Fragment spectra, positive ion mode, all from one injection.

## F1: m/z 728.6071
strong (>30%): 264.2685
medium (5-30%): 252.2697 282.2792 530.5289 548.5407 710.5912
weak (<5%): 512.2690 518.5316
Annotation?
hexosylceramide; HexCer 18:1;O2/18:0; C42H81NO8; [M+H]+.
Fragment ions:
252.2697 C17H34N+
264.2685 C18H34N+
282.2792 C18H36NO+
530.5289 C36H68NO+
548.5407 C36H70NO2+
710.5912 C42H80NO7+ (H2O lost)

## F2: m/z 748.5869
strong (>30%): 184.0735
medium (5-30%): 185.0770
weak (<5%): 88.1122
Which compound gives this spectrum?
Likely formula C41H82NO8P ([M+H]+, ion C41H83NO8P+). Likely class: Glycerophospholipids. Confidence 0.97.
Fragment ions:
184.0735 C5H15NO4P+

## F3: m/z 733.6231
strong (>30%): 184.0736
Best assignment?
Likely formula C41H85N2O6P ([M+H]+, ion C41H86N2O6P+). Likely class: Sphingolipids. Confidence 1.00.
Fragment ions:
184.0736 C5H15NO4P+

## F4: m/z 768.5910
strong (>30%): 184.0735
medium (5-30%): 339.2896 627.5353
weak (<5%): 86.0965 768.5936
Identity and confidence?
[M+H]+ of PC O-36:4, C44H82NO7P (rule-based lipid annotation).
Fragment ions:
184.0735 C5H15NO4P+
339.2896 C21H39O3+
627.5353 C41H71O4+
768.5936 C44H83NO7P+ (precursor)

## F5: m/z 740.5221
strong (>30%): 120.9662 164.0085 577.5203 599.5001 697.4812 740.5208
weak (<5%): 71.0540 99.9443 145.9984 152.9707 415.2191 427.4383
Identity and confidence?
Likely formula C39H76NO8P ([M+Na]+, ion C39H76NNaO8P+). Likely class: Glycerophospholipids. Confidence 0.92.
Fragment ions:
164.0085 C2H8NNaO4P+
577.5203 C37H69O4+
599.5001 C37H68NaO4+
697.4812 C37H71NaO8P+ (C2H5N lost)
740.5208 C39H76NNaO8P+ (precursor)

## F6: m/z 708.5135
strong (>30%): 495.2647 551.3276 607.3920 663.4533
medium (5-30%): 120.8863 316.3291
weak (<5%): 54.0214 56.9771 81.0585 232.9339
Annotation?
No confident match or formula.

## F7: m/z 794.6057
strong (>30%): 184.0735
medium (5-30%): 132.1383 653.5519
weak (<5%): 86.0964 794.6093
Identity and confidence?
Lipid: PC O-38:5 (C46H84NO7P, [M+H]+).
Fragment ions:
132.1383 C7H18NO+
184.0735 C5H15NO4P+
653.5519 C43H73O4+
794.6093 C46H85NO7P+ (precursor)

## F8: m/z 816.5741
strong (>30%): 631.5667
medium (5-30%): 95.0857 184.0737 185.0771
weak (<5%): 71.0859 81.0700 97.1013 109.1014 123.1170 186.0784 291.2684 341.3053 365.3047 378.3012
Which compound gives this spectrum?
Fragments are those of a phosphatidylserine. Mass fits PS 38:2, C44H82NO10P, as [M+H]+.
Fragment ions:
81.0700 C6H9+
95.0857 C7H11+
97.1013 C7H13+
631.5667 C41H75O4+

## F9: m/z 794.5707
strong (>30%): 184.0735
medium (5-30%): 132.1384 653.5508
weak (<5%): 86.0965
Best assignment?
Ion formula C45H81NO8P+; adduct and structure open. Likely class: Glycerophospholipids. Confidence 0.99.
Fragment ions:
132.1384 C7H18NO+
184.0735 C5H15NO4P+
653.5508 C43H73O4+

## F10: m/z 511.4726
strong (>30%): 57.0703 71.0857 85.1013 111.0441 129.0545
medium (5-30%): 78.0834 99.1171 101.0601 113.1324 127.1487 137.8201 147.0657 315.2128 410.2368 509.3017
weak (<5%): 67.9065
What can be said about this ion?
Ion formula C32H63O4+; adduct and structure open. Likely class: Fatty Acyls. Confidence 0.98.
Fragment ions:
57.0703 C4H9+
71.0857 C5H11+
85.1013 C6H13+
99.1171 C7H15+
101.0601 C5H9O2+
111.0441 C6H7O2+
113.1324 C8H17+
127.1487 C9H19+
129.0545 C6H9O3+
147.0657 C6H11O4+

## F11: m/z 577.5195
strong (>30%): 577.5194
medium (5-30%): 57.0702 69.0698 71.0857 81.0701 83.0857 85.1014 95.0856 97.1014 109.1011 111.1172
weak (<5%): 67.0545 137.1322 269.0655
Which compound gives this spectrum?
Ion formula C37H69O4+; adduct and structure open. Likely class: Glycerolipids. Confidence 1.00.
Fragment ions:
57.0702 C4H9+
67.0545 C5H7+
69.0698 C5H9+
71.0857 C5H11+
81.0701 C6H9+
83.0857 C6H11+
85.1014 C6H13+
95.0856 C7H11+
97.1014 C7H13+
109.1011 C8H13+
111.1172 C8H15+
137.1322 C10H17+
577.5194 C37H69O4+ (precursor)

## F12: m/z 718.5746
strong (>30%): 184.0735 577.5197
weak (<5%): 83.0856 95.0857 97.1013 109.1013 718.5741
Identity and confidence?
Level 3: PC O-32:1 | C40H80NO7P | [M+H]+. Only the total of carbons and double bonds is known.
Fragment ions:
184.0735 C5H15NO4P+
577.5197 C37H69O4+
718.5741 C40H81NO7P+ (precursor)

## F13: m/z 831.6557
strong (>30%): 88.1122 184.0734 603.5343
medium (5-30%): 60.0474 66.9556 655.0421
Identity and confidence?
No annotation.

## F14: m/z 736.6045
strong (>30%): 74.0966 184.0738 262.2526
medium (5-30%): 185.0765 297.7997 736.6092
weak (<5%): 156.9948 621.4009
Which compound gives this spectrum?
No confident match or formula.

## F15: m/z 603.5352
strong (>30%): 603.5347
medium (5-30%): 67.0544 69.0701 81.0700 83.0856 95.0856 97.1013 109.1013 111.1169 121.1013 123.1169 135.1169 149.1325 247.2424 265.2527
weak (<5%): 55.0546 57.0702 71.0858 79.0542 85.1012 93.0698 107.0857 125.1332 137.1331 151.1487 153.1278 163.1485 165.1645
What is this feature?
Ion formula C39H71O4+; adduct and structure open. Likely class: Glycerolipids. Confidence 1.00.
Fragment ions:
55.0546 C4H7+
57.0702 C4H9+
67.0544 C5H7+
69.0701 C5H9+
71.0858 C5H11+
79.0542 C6H7+
81.0700 C6H9+
83.0856 C6H11+
85.1012 C6H13+
93.0698 C7H9+
95.0856 C7H11+
97.1013 C7H13+
107.0857 C8H11+
109.1013 C8H13+
111.1169 C8H15+
121.1013 C9H13+
123.1169 C9H15+
125.1332 C9H17+
135.1169 C10H15+
137.1331 C10H17+
149.1325 C11H17+
151.1487 C11H19+
153.1278 C10H17O+
163.1485 C12H19+
165.1645 C12H21+
247.2424 C18H31+
265.2527 C18H33O+
603.5347 C39H71O4+ (precursor)

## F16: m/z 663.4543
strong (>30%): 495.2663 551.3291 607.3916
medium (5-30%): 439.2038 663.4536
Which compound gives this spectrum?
Level 2: Tris(2,4-di-tert-butylphenyl)phosphate | C42H63O4P | [M+H]+ | c1c(C(C)(C)C)ccc(OP(=O)(Oc2ccc(C(C)(C)C)cc2C(C)(C)C)Oc2ccc(C(C)(C)C)cc2C(C)(C)C)c1C(C)(C)C. Belongs to Organic acids and derivatives > Organic phosphoric acids and derivatives. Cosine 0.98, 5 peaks.
Fragment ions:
439.2038 C26H32O4P+
495.2663 C30H40O4P+
551.3291 C34H48O4P+
607.3916 C38H56O4P+ (C4H8 lost)
663.4536 C42H64O4P+ (precursor)

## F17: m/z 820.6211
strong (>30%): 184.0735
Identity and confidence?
Lipid: PC O-40:6 (C48H86NO7P, [M+H]+). Only the total of carbons and double bonds is known.
Fragment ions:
184.0735 C5H15NO4P+

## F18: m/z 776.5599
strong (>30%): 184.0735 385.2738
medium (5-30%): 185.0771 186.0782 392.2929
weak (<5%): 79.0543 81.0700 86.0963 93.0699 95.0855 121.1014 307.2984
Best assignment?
Ion formula C45H79NO7P+; adduct and structure open. Confidence 0.99.
Fragment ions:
184.0735 C5H15NO4P+
385.2738 C25H37O3+
392.2929 C20H43NO4P+

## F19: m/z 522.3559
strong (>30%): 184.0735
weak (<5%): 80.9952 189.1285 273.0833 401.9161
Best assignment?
Ion formula C26H53NO7P+; adduct and structure open. Likely class: Glycerophospholipids. Confidence 1.00.
Fragment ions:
184.0735 C5H15NO4P+
189.1285 C13H17O+

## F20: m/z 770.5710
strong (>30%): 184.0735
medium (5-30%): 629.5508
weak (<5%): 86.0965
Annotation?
Ion formula C43H81NO8P+; adduct and structure open. Likely class: Glycerophospholipids. Confidence 0.99.
Fragment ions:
184.0735 C5H15NO4P+
629.5508 C41H73O4+

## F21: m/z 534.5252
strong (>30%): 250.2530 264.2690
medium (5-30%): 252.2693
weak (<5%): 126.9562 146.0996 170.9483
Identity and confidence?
ceramide; Cer 35:1;O2; C35H69NO3; [M+H-H2O]+.
Fragment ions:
250.2530 C17H32N+
252.2693 C17H34N+
264.2690 C18H34N+

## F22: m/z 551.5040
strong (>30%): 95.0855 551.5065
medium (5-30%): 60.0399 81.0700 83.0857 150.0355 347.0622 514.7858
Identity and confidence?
Ion formula C35H67O4+; adduct and structure open. Likely class: Glycerolipids. Confidence 0.94.
Fragment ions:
81.0700 C6H9+
83.0857 C6H11+
95.0855 C7H11+
551.5065 C35H67O4+ (precursor)

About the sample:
Source: Homo sapiens
Instrument: Thermo Q Exactive Orbitrap
Study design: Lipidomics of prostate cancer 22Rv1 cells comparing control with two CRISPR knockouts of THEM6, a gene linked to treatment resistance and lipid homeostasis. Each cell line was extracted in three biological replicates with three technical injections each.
This injection: extract: butanol-methanol 1:1; genotype: THEM6 knockout 2 (CRISPR); material: prostate cancer cells; strain: 22Rv1; condition: 22rv1_T6_KO2
Title: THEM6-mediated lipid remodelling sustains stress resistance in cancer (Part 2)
